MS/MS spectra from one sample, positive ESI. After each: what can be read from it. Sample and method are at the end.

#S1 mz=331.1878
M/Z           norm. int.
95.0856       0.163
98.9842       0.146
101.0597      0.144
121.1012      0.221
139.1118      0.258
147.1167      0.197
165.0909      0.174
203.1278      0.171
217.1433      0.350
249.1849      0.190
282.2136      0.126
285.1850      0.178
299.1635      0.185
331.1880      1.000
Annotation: Ion formula C18H28NaO4+; adduct and structure open. Another ion of the same compound would help confirm this. RT = 21.2 min.
Fragment ions: 331.1880: C18H28NaO4+ (precursor); 249.1849: C16H25O2+ (loss of C2H3NaO2); 217.1433: C11H21O4+; 203.1278: C10H19O4+; 165.0909: C10H13O2+; 147.1167: C11H15+; 139.1118: C9H15O+; 121.1012: C9H13+; 101.0597: C5H9O2+; 95.0856: C7H11+

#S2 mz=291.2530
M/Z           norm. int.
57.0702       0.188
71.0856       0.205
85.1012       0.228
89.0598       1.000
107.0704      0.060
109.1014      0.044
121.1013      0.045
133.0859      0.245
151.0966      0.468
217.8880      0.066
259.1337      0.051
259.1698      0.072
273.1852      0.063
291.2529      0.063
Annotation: Ion C16H35O4+, likely [M+H]+ of C16H34O4; structure open. RT = 21.2 min.
Fragment ions: 291.2529: C16H35O4+ (precursor); 151.0966: C6H15O4+; 121.1013: C9H13+; 109.1014: C8H13+; 107.0704: C4H11O3+; 85.1012: C6H13+; 71.0856: C5H11+; 57.0702: C4H9+
Ranked candidates for C16H34O4 [M+H]+: 2-[2-(2-decoxyethoxy)ethoxy]ethanol, CCCCCCCCCCOCCOCCOCCO: 0.30; 2-[2-[2-(8-methylnonoxy)ethoxy]ethoxy]ethanol, CC(C)CCCCCCCOCCOCCOCCO: 0.16; 2-[2-[2-(7-methylnonoxy)ethoxy]ethoxy]ethanol, CCC(C)CCCCCCOCCOCCOCCO: 0.06; 2-[2-[2-(3-methylnonoxy)ethoxy]ethoxy]ethanol, CCCCCCC(C)CCOCCOCCOCCO: 0.06; something else: 0.42

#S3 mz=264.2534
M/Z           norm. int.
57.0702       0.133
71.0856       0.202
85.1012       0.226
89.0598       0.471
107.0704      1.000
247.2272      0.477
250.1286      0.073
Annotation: Ion C14H34NO3+, likely [M+NH4]+ of C14H30O3; structure open. RT = 21.2 min.
Fragment ions: 247.2272: C14H31O3+ (loss of NH3); 107.0704: C4H11O3+; 85.1012: C6H13+; 71.0856: C5H11+; 57.0702: C4H9+
Ranked candidates for C14H30O3 [M+NH4]+: 2-(2-decoxyethoxy)ethanol, CCCCCCCCCCOCCOCCO: 0.42; 2-[2-(8-methylnonoxy)ethoxy]ethanol, CC(C)CCCCCCCOCCOCCO: 0.05; 2-[2-(3-methylnonoxy)ethoxy]ethanol, CCCCCCC(C)CCOCCOCCO: 0.04; 2-[2-(7-methylnonoxy)ethoxy]ethanol, CCC(C)CCCCCCOCCOCCO: 0.03; something else: 0.46

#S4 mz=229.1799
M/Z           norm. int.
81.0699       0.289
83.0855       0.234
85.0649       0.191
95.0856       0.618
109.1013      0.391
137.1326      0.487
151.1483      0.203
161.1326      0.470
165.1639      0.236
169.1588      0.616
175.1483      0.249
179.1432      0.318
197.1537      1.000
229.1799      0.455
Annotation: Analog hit: Methyl jasmonate | CCC=CCC1C(=O)CCC1CC(=O)OC | [M+H]+ | delta +4.0313 | +H4. (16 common, 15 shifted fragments) Formula C13H24O3, [M+H]+. The scaffold is a hypothesis. RT = 21.2 min.
Fragment ions: 229.1799: C13H25O3+ (precursor); 197.1537: C12H21O2+ (loss of CH4O); 179.1432: C12H19O+ (loss of CH6O2); 169.1588: C11H21O+ (loss of C2H4O2); 165.1639: C12H21+ (loss of CH2O2 + H2O); 161.1326: C12H17+ (loss of CH8O3); 151.1483: C11H19+ (loss of C2H6O3); 137.1326: C10H17+ (loss of C3H8O3); 109.1013: C8H13+; 95.0856: C7H11+; 85.0649: C5H9O+; 83.0855: C6H11+; 81.0699: C6H9+

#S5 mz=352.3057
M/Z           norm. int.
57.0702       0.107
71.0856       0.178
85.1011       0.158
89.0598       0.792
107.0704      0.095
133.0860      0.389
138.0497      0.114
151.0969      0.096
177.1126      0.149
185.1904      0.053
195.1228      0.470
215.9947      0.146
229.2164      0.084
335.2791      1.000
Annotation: Ion C18H42NO5+, likely [M+NH4]+ of C18H38O5; structure open. RT = 21.2 min.
Fragment ions: 335.2791: C18H39O5+ (loss of NH3); 195.1228: C8H19O5+; 185.1904: C12H25O+; 151.0969: C6H15O4+; 107.0704: C4H11O3+; 85.1011: C6H13+; 71.0856: C5H11+; 57.0702: C4H9+
Ranked candidates for C18H38O5 [M+NH4]+: 2-[2-[2-(2-decoxyethoxy)ethoxy]ethoxy]ethanol, CCCCCCCCCCOCCOCCOCCOCCO: 0.37; 2-[2-[2-[2-(8-methylnonoxy)ethoxy]ethoxy]ethoxy]ethanol, CC(C)CCCCCCCOCCOCCOCCOCCO: 0.05; something else: 0.58

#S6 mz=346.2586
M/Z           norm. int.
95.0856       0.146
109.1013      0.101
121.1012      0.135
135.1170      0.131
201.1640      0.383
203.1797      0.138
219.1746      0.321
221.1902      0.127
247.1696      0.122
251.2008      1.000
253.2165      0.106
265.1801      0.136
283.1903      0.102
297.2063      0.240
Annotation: Ion formula C18H36NO5+; adduct and structure open. RT = 21.2 min.
Fragment ions: 297.2063: C17H29O4+ (loss of CH7NO); 283.1903: C16H27O4+ (loss of C2H9NO); 265.1801: C16H25O3+ (loss of C2H11NO2); 253.2165: C16H29O2+ (loss of C2H7NO3); 251.2008: C16H27O2+ (loss of C2H9NO3); 247.1696: C16H23O2+ (loss of C2H13NO3); 221.1902: C15H25O+; 219.1746: C15H23O+; 203.1797: C15H23+; 201.1640: C15H21+; 135.1170: C10H15+; 121.1012: C9H13+; 109.1013: C8H13+; 95.0856: C7H11+

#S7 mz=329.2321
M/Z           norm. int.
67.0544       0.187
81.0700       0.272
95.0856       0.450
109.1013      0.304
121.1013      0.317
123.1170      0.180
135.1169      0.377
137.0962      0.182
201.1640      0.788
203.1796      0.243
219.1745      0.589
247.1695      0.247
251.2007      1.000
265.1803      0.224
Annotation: Ion C18H33O5+, likely [M+H]+ of C18H32O5; structure open. RT = 21.2 min.
Fragment ions: 265.1803: C16H25O3+ (loss of C2H8O2); 251.2007: C16H27O2+ (loss of C2H6O3); 247.1695: C16H23O2+ (loss of C2H10O3); 219.1745: C15H23O+; 203.1796: C15H23+; 201.1640: C15H21+; 137.0962: C9H13O+; 135.1169: C10H15+; 123.1170: C9H15+; 121.1013: C9H13+; 109.1013: C8H13+; 95.0856: C7H11+; 81.0700: C6H9+; 67.0544: C5H7+

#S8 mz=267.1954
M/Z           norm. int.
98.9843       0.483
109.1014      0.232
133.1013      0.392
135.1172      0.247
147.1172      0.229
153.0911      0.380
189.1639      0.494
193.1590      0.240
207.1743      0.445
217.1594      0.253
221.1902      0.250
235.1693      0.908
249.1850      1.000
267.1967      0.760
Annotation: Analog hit: Methyl jasmonate | CCC=CCC1C(=O)CCC1CC(=O)OC | [M+H]+ | delta +42.0470 | +C3H6. 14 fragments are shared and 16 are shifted. Formula C16H26O3, [M+H]+. Treat the relationship as a lead only. RT = 21.2 min.
Fragment ions: 267.1967: C16H27O3+ (precursor); 249.1850: C16H25O2+ (loss of H2O); 235.1693: C15H23O2+ (loss of CH4O); 217.1594: C15H21O+ (loss of CH6O2); 207.1743: C14H23O+ (loss of C2H4O2); 193.1590: C13H21O+ (loss of C3H6O2); 189.1639: C14H21+ (loss of C2H6O3); 147.1172: C11H15+; 135.1172: C10H15+; 133.1013: C10H13+; 109.1014: C8H13+

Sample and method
Listed for the study as a whole: Synechococcus, environmental samples
Instrument: Q Exactive HF
Preparation in this study: Extracts analysed by reversed-phase LC-MS/MS on a Q Exactive HF in positive mode; triplicate injections.
Method: positive mode LC-MS/MS, Q Exactive HF
Title: DOM Interlab-LCMS 2021 - Lab24
